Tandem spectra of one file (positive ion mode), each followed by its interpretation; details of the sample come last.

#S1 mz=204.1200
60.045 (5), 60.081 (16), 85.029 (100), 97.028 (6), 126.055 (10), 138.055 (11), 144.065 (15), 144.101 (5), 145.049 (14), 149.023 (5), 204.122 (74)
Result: Composition C9H18NO4+; not identified further. RT = 102 s.
Fragment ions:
- 60.045 C2H6NO+ (C7H12O3 lost)
- 60.081 C3H10N+ (C6H8O4 lost)
- 85.029 C4H5O2+ (C5H13NO2 lost)
- 97.028 C5H5O2+ (C4H13NO2 lost)
- 126.055 C6H8NO2+ (C3H10O2 lost)
- 138.055 C7H8NO2+ (C2H10O2 lost)
- 144.065 C6H10NO3+ (C3H8O lost)
- 144.101 C7H14NO2+ (C2H4O2 lost)
- 145.049 C6H9O4+ (C3H9N lost)
- 204.122 C9H18NO4+ (precursor)

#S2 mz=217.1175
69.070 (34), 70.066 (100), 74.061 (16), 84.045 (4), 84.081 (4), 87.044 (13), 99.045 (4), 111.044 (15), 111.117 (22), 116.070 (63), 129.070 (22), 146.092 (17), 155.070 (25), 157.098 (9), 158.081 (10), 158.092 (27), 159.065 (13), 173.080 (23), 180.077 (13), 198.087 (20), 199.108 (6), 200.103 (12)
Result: Likely formula C9H16N2O4 ([M+H]+, ion C9H17N2O4+). Class: Carboxylic acids and derivatives. RT = 80 s.
Fragment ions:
- 69.070 C5H9+ (C4H8N2O4 lost)
- 70.066 C4H8N+ (C5H9NO4 lost)
- 74.061 C3H8NO+ (C6H9NO3 lost)
- 84.045 C4H6NO+ (C5H11NO3 lost)
- 84.081 C5H10N+ (C4H7NO4 lost)
- 87.044 C4H7O2+ (C5H10N2O2 lost)
- 99.045 C5H7O2+ (C4H10N2O2 lost)
- 111.044 C6H7O2+ (C3H10N2O2 lost)
- 111.117 C8H15+ (CH2N2O4 lost)
- 116.070 C5H10NO2+ (C4H7NO2 lost)
- 155.070 C8H11O3+ (CH6N2O lost)
- 157.098 C7H13N2O2+ (C2H4O2 lost)
- 158.081 C7H12NO3+ (C2H5NO lost)
- 159.065 C7H11O4+ (C2H6N2 lost)
- 173.080 C8H13O4+ (CH4N2 lost)
- 199.108 C9H15N2O3+ (H2O lost)

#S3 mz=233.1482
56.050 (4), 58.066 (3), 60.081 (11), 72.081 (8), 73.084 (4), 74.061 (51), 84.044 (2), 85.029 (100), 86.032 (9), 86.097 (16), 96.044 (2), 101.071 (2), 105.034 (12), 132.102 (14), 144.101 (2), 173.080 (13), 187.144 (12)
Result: Likely formula C10H20N2O4 ([M+H]+, ion C10H21N2O4+). Class: Carboxylic acids and derivatives. RT = 98 s.
Fragment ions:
- 60.081 C3H10N+ (C7H11NO4 lost)
- 72.081 C4H10N+ (C6H11NO4 lost)
- 74.061 C3H8NO+ (C7H13NO3 lost)
- 85.029 C4H5O2+ (C6H16N2O2 lost)
- 86.097 C5H12N+ (C5H9NO4 lost)
- 105.034 C7H5O+ (C3H16N2O3 lost)
- 132.102 C6H14NO2+ (C4H7NO2 lost)
- 173.080 C8H13O4+ (C2H8N2 lost)
- 187.144 C9H19N2O2+ (CH2O2 lost)

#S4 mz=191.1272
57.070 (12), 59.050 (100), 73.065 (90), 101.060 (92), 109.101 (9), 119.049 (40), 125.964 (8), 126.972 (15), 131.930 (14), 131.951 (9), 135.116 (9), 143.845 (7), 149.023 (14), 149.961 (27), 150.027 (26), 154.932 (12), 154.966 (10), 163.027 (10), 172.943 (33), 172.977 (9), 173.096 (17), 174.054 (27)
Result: Likely formula C9H18O4 ([M+H]+, ion C9H19O4+). RT = 54 s.
Fragment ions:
- 57.070 C4H9+ (C5H10O4 lost)
- 59.050 C3H7O+ (C6H12O3 lost)
- 73.065 C4H9O+ (C5H10O3 lost)
- 101.060 C5H9O2+ (C4H10O2 lost)
- 109.101 C8H13+ (CH6O4 lost)

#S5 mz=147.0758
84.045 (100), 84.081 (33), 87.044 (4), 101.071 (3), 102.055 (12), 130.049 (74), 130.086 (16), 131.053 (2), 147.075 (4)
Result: C5H10N2O3, seen as [M+H]+. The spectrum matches Glutamine, N=C(O)CCC(N)C(=O)O (MSI level 2). Class: Organic acids and derivatives / Carboxylic acids and derivatives. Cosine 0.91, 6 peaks. RT = 82 s.
Fragment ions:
- 84.045 C4H6NO+ (CH5NO2 lost)
- 101.071 C4H9N2O+ (CH2O2 lost)
- 102.055 C4H8NO2+ (CH3NO lost)
- 130.049 C5H8NO3+ (NH3 lost)
- 147.075 C5H11N2O3+ (precursor)

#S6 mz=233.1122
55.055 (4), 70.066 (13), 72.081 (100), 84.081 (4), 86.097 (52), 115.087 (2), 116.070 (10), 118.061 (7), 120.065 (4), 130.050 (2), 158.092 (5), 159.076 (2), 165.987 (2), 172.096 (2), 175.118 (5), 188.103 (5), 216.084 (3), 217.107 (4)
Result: Likely formula C9H16N2O5 ([M+H]+, ion C9H17N2O5+). RT = 83 s.
Fragment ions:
- 55.055 C4H7+ (C5H10N2O5 lost)
- 70.066 C4H8N+ (C5H9NO5 lost)
- 72.081 C4H10N+ (C5H7NO5 lost)
- 84.081 C5H10N+ (C4H7NO5 lost)
- 86.097 C5H12N+ (C4H5NO5 lost)
- 116.070 C5H10NO2+ (C4H7NO3 lost)
- 120.065 C4H10NO3+ (C5H7NO2 lost)

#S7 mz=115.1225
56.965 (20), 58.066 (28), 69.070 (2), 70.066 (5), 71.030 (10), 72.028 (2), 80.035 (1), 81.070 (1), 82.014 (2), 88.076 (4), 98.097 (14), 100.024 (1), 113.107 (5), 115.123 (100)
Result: Composition C6H15N2+; not identified further. RT = 74 s.
Fragment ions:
- 58.066 C3H8N+ (C3H7N lost)
- 69.070 C5H9+ (CH6N2 lost)
- 70.066 C4H8N+ (C2H7N lost)
- 98.097 C6H12N+ (NH3 lost)
- 115.123 C6H15N2+ (precursor)

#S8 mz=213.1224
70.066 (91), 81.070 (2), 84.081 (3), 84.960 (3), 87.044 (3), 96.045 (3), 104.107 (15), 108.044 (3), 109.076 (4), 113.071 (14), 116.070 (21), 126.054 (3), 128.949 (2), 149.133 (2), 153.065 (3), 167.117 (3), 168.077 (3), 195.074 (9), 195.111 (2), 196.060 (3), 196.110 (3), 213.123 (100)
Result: Composition C10H17N2O3+; not identified further. Class: Carboxylic acids and derivatives. RT = 83 s.
Fragment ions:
- 70.066 C4H8N+ (C6H9NO3 lost)
- 104.107 C5H14NO+ (C5H3NO2 lost)
- 109.076 C6H9N2+ (C4H8O3 lost)
- 113.071 C5H9N2O+ (C5H8O2 lost)
- 116.070 C5H10NO2+ (C5H7NO lost)
- 213.123 C10H17N2O3+ (precursor)

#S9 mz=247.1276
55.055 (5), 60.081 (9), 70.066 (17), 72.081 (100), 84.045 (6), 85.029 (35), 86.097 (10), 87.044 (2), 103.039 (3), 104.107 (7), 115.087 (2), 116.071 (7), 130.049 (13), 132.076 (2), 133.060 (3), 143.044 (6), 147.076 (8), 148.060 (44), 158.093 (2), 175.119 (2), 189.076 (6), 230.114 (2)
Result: Level 3: C10H18N2O5 | [M+H]+ | Val-Glu or isomer | CC(C)C(N)C(=O)NC(CCC(=O)O)C(=O)O. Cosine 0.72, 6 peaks. RT = 82 s.
Fragment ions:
- 55.055 C4H7+ (C6H12N2O5 lost)
- 72.081 C4H10N+ (C6H9NO5 lost)
- 84.045 C4H6NO+ (C6H13NO4 lost)
- 130.049 C5H8NO3+ (C5H11NO2 lost)
- 148.060 C5H10NO4+ (C5H9NO lost)

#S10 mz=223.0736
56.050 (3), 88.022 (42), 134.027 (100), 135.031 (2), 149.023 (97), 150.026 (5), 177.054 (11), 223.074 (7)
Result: C7H14N2O4S, seen as [M+H]+; assigned to Cystathionine, NC(CCSCC(N)C(=O)O)C(=O)O. Class: Carboxylic acids and derivatives. RT = 81 s.
Structure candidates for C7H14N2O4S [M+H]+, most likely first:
- Cystathionine, NC(CCSCC(N)C(=O)O)C(=O)O (0.90)
- none of these (0.10)
Fragment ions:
- 88.022 C3H6NS+ (C4H9NO4 lost)
- 134.027 C4H8NO2S+ (C3H7NO2 lost)
- 223.074 C7H15N2O4S+ (precursor)

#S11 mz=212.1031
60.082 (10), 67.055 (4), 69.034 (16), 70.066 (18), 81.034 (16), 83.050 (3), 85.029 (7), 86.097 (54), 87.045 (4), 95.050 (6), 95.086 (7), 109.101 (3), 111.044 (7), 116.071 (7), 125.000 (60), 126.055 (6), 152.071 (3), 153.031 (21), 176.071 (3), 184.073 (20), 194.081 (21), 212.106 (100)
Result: Composition C7H19NO4P+; not identified further. RT = 89 s.
Structure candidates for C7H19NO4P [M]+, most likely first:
- 2-[ethoxy(hydroxy)phosphoryl]oxyethyl-trimethylazanium, CCOP(=O)(O)OCC[N+](C)(C)C (0.32)
- none of these (0.68)
Fragment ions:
- 60.082 C3H10N+ (C4H9O4P lost)
- 67.055 C5H7+ (C2H12NO4P lost)
- 69.034 C4H5O+ (C3H14NO3P lost)
- 70.066 C4H8N+ (C3H11O4P lost)
- 81.034 C5H5O+ (C2H14NO3P lost)
- 83.050 C5H7O+ (C2H12NO3P lost)
- 86.097 C5H12N+ (C2H7O4P lost)
- 95.050 C6H7O+ (CH12NO3P lost)
- 95.086 C7H11+ (H8NO4P lost)
- 125.000 C2H6O4P+ (C5H13N lost)
- 153.031 C4H10O4P+ (C3H9N lost)
- 184.073 C5H15NO4P+ (C2H4 lost)
- 212.106 C7H19NO4P+ (precursor)

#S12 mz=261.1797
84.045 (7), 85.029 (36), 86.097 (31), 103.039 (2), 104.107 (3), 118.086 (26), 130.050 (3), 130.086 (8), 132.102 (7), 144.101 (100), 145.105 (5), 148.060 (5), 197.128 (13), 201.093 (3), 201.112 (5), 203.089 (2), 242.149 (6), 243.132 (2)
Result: Composition C12H25N2O4+; not identified further. RT = 103 s.
Fragment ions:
- 84.045 C4H6NO+ (C8H19NO3 lost)
- 85.029 C4H5O2+ (C8H20N2O2 lost)
- 86.097 C5H12N+ (C7H13NO4 lost)
- 118.086 C5H12NO2+ (C7H13NO2 lost)
- 130.086 C6H12NO2+ (C6H13NO2 lost)
- 132.102 C6H14NO2+ (C6H11NO2 lost)
- 144.101 C7H14NO2+ (C5H11NO2 lost)
- 148.060 C5H10NO4+ (C7H15N lost)
- 197.128 C10H17N2O2+ (C2H8O2 lost)
- 201.112 C10H17O4+ (C2H8N2 lost)

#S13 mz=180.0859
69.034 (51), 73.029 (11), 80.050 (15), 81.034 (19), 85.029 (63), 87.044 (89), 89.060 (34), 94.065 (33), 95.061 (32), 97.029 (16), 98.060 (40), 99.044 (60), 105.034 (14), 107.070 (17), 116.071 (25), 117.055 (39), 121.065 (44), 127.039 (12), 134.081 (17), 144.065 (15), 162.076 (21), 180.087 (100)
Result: Composition C6H14NO5+; not identified further. RT = 87 s.
Structure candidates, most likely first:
- 1,6-anhydro-b-glucose, OC1C2COC(O2)C(O)C1O as [M+NH4]+ (0.17)
- 2-amino-6-(hydroxymethyl)oxane-3,4,5-triol, NC1OC(CO)C(O)C(O)C1O as [M+H]+ (0.05)
- none of these (0.78)
Fragment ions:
- 69.034 C4H5O+ (C2H9NO4 lost)
- 73.029 C3H5O2+ (C3H9NO3 lost)
- 80.050 C5H6N+ (CH8O5 lost)
- 81.034 C5H5O+ (CH9NO4 lost)
- 85.029 C4H5O2+ (C2H9NO3 lost)
- 87.044 C4H7O2+ (C2H7NO3 lost)
- 89.060 C4H9O2+ (C2H5NO3 lost)
- 97.029 C5H5O2+ (CH9NO3 lost)
- 98.060 C5H8NO+ (CH6O4 lost)
- 99.044 C5H7O2+ (CH7NO3 lost)
- 107.070 C4H11O3+ (C2H3NO2 lost)
- 116.071 C5H10NO2+ (CH2O2 + H2O lost)
- 117.055 C5H9O3+ (CH5NO2 lost)
- 127.039 C6H7O3+ (2 H2O + NH3 lost)
- 134.081 C5H12NO3+ (CH2O2 lost)
- 144.065 C6H10NO3+ (2 H2O lost)
- 162.076 C6H12NO4+ (H2O lost)
- 180.087 C6H14NO5+ (precursor)

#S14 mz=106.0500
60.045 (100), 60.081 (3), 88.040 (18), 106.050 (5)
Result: C3H7NO3, seen as [M+H]+; assigned to SERINE, NC(CO)C(=O)O. RT = 84 s.
Structure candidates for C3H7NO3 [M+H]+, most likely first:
- SERINE, NC(CO)C(=O)O (0.92)
- none of these (0.08)
Fragment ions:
- 60.045 C2H6NO+ (CH2O2 lost)
- 88.040 C3H6NO2+ (H2O lost)
- 106.050 C3H8NO3+ (precursor)

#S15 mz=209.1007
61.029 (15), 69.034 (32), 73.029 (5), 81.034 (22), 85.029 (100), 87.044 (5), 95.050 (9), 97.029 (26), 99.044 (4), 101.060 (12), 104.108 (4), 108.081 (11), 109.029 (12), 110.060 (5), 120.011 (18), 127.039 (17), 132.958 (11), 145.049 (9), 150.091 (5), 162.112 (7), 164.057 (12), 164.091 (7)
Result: Likely formula C8H16O6 ([M+H]+, ion C8H17O6+). Class: Organooxygen compounds. RT = 96 s.
Fragment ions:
- 61.029 C2H5O2+ (C6H12O4 lost)
- 69.034 C4H5O+ (C4H12O5 lost)
- 73.029 C3H5O2+ (C5H12O4 lost)
- 81.034 C5H5O+ (C3H12O5 lost)
- 85.029 C4H5O2+ (C4H12O4 lost)
- 87.044 C4H7O2+ (C4H10O4 lost)
- 95.050 C6H7O+ (C2H10O5 lost)
- 97.029 C5H5O2+ (C3H12O4 lost)
- 99.044 C5H7O2+ (C3H10O4 lost)
- 101.060 C5H9O2+ (C3H8O4 lost)
- 109.029 C6H5O2+ (C2H12O4 lost)
- 127.039 C6H7O3+ (C2H10O3 lost)
- 145.049 C6H9O4+ (C2H8O2 lost)

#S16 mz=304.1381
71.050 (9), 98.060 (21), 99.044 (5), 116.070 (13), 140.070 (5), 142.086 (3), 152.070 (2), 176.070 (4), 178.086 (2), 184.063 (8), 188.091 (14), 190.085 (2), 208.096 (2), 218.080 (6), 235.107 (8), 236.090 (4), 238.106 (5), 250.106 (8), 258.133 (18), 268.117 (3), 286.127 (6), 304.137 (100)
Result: Composition C13H22NO7+; not identified further. RT = 98 s.
Fragment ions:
- 71.050 C4H7O+
- 98.060 C5H8NO+
- 99.044 C5H7O2+
- 116.070 C5H10NO2+ (C8H12O5 lost)
- 140.070 C7H10NO2+ (C6H12O5 lost)
- 142.086 C7H12NO2+ (C6H10O5 lost)
- 152.070 C8H10NO2+ (C5H12O5 lost)
- 176.070 C10H10NO2+ (C3H12O5 lost)
- 178.086 C10H12NO2+ (C3H10O5 lost)
- 188.091 C8H14NO4+ (C5H8O3 lost)
- 190.085 C11H12NO2+ (C2H10O5 lost)
- 208.096 C11H14NO3+ (C2H8O4 lost)
- 218.080 C12H12NO3+ (CH10O4 lost)
- 238.106 C12H16NO4+ (CH6O3 lost)
- 250.106 C13H16NO4+ (3 H2O lost)
- 258.133 C12H20NO5+ (CH2O2 lost)
- 268.117 C13H18NO5+ (2 H2O lost)
- 286.127 C13H20NO6+ (H2O lost)
- 304.137 C13H22NO7+ (precursor)

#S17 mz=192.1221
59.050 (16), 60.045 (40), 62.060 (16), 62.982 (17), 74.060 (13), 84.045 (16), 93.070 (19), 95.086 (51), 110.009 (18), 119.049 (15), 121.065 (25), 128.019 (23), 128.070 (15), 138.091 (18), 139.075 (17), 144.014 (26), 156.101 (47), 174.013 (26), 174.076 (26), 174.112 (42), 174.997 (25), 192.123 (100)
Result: Best ion formula, uncertain: C8H18NO4+. RT = 83 s.
Structure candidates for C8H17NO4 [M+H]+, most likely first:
- 2-ethyl-6-(hydroxymethyl)piperidine-3,4,5-triol, CCC1NC(CO)C(O)C(O)C1O (0.08)
- 5-amino-1-ethylcyclohexane-1,2,3,4-tetrol, CCC1(O)CC(N)C(O)C(O)C1O (0.04)
- none of these (0.88)
Fragment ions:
- 59.050 C3H7O+ (C5H11NO3 lost)
- 60.045 C2H6NO+ (C6H12O3 lost)
- 62.060 C2H8NO+ (C6H10O3 lost)
- 74.060 C3H8NO+ (C5H10O3 lost)
- 84.045 C4H6NO+ (C4H12O3 lost)
- 93.070 C7H9+ (CH9NO4 lost)
- 95.086 C7H11+ (CH7NO4 lost)
- 121.065 C8H9O+ (H9NO3 lost)
- 128.070 C6H10NO2+ (C2H8O2 lost)
- 138.091 C8H12NO+ (3 H2O lost)
- 139.075 C8H11O2+ (2 H2O + NH3 lost)
- 156.101 C8H14NO2+ (2 H2O lost)
- 174.112 C8H16NO3+ (H2O lost)
- 192.123 C8H18NO4+ (precursor)

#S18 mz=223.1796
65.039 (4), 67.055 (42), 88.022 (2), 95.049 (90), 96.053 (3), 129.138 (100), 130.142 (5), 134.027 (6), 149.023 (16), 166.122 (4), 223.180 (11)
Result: Likely formula C13H22N2O ([M+H]+, ion C13H23N2O+). RT = 96 s.
Structure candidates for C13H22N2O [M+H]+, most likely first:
- Nigragillin, CC=CC=CC(=O)N1CC(C)N(C)CC1C (0.28)
- 1-(2,4,6-trimethylpiperazin-1-yl)hexa-2,4-dien-1-one, CC=CC=CC(=O)N1C(C)CN(C)CC1C (0.10)
- none of these (0.62)
Fragment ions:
- 67.055 C5H7+ (C8H16N2O lost)
- 95.049 C6H7O+ (C7H16N2 lost)
- 129.138 C7H17N2+ (C6H6O lost)
- 223.180 C13H23N2O+ (precursor)

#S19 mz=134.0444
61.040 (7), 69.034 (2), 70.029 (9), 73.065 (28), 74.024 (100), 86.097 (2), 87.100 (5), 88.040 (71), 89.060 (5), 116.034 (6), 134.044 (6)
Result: Composition C4H8NO4+; not identified further. Class: Carboxylic acids and derivatives. RT = 107 s.
Fragment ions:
- 70.029 C3H4NO+ (CH2O2 + H2O lost)
- 74.024 C2H4NO2+ (C2H4O2 lost)
- 88.040 C3H6NO2+ (CH2O2 lost)
- 116.034 C4H6NO3+ (H2O lost)
- 134.044 C4H8NO4+ (precursor)

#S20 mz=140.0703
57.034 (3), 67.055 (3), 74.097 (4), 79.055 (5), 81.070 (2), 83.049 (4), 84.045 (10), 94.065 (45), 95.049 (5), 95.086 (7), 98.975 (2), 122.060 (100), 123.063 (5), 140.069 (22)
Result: Likely formula C7H9NO2 ([M+H]+, ion C7H10NO2+). RT = 109 s.
Fragment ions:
- 79.055 C6H7+ (CH3NO2 lost)
- 84.045 C4H6NO+ (C3H4O lost)
- 94.065 C6H8N+ (CH2O2 lost)
- 95.049 C6H7O+ (CH3NO lost)
- 122.060 C7H8NO+ (H2O lost)
- 140.069 C7H10NO2+ (precursor)

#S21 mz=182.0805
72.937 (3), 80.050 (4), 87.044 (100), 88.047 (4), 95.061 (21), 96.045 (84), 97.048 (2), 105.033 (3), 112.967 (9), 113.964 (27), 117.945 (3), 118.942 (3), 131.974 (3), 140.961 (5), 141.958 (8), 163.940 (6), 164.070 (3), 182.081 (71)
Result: Composition C9H12NO3+; not identified further. RT = 80 s.
Fragment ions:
- 87.044 C4H7O2+ (C5H5NO lost)
- 96.045 C5H6NO+ (C4H6O2 lost)
- 182.081 C9H12NO3+ (precursor)

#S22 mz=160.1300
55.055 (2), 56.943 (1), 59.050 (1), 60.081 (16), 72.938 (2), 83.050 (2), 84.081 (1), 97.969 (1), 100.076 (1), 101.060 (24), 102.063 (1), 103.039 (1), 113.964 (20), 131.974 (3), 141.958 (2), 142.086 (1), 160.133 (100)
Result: Composition C8H18NO2+; not identified further. RT = 78 s.
Fragment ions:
- 55.055 C4H7+ (C4H11NO2 lost)
- 60.081 C3H10N+ (C5H8O2 lost)
- 83.050 C5H7O+ (C3H11NO lost)
- 101.060 C5H9O2+ (C3H9N lost)
- 160.133 C8H18NO2+ (precursor)

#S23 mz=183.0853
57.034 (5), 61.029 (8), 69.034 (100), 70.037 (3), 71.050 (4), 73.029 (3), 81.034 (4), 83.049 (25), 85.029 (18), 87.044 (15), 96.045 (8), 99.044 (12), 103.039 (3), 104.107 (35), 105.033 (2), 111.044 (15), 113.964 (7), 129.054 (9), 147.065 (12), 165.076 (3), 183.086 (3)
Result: Formula C6H14O6, ion [M+H]+. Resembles Mannitol (C(O)C(O)C(O)C(O)C(O)CO) but not peak for peak; possibly an isomer. Belongs to Organooxygen compounds. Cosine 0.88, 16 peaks. RT = 86 s.
Fragment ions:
- 57.034 C3H5O+ (C3H10O5 lost)
- 61.029 C2H5O2+ (C4H10O4 lost)
- 69.034 C4H5O+ (C2H10O5 lost)
- 71.050 C4H7O+ (C2H8O5 lost)
- 73.029 C3H5O2+ (C3H10O4 lost)
- 81.034 C5H5O+ (CH10O5 lost)
- 83.049 C5H7O+ (CH8O5 lost)
- 85.029 C4H5O2+ (C2H10O4 lost)
- 87.044 C4H7O2+ (C2H8O4 lost)
- 99.044 C5H7O2+ (CH8O4 lost)
- 103.039 C4H7O3+ (C2H8O3 lost)
- 111.044 C6H7O2+ (H8O4 lost)
- 129.054 C6H9O3+ (3 H2O lost)
- 147.065 C6H11O4+ (2 H2O lost)
- 165.076 C6H13O5+ (H2O lost)
- 183.086 C6H15O6+ (precursor)

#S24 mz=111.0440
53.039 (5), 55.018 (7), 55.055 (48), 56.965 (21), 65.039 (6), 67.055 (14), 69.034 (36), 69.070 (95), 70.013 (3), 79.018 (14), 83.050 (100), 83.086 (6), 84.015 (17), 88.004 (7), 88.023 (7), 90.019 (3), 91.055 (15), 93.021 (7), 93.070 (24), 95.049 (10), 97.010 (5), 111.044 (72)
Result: Composition C6H7O2+; not identified further. May be an in-source fragment. RT = 112 s.
Fragment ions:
- 53.039 C4H5+ (C2H2O2 lost)
- 55.018 C3H3O+ (C3H4O lost)
- 55.055 C4H7+ (C2O2 lost)
- 65.039 C5H5+ (CH2O2 lost)
- 67.055 C5H7+ (CO2 lost)
- 69.034 C4H5O+ (C2H2O lost)
- 79.018 C5H3O+ (CH4O lost)
- 83.050 C5H7O+ (CO lost)
- 111.044 C6H7O2+ (precursor)

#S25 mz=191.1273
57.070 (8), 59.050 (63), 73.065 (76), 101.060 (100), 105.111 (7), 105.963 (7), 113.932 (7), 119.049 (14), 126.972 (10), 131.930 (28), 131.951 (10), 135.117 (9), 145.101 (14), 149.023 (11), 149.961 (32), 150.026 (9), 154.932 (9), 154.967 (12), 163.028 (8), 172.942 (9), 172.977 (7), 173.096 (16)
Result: Likely formula C9H18O4 ([M+H]+, ion C9H19O4+). RT = 29 s.
Fragment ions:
- 57.070 C4H9+ (C5H10O4 lost)
- 59.050 C3H7O+ (C6H12O3 lost)
- 73.065 C4H9O+ (C5H10O3 lost)
- 101.060 C5H9O2+ (C4H10O2 lost)

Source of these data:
Listed for the study as a whole: Bacteria, Fungi
Mass spectrometer: Q Exactive Plus
Material: building material coupon swab
Setting: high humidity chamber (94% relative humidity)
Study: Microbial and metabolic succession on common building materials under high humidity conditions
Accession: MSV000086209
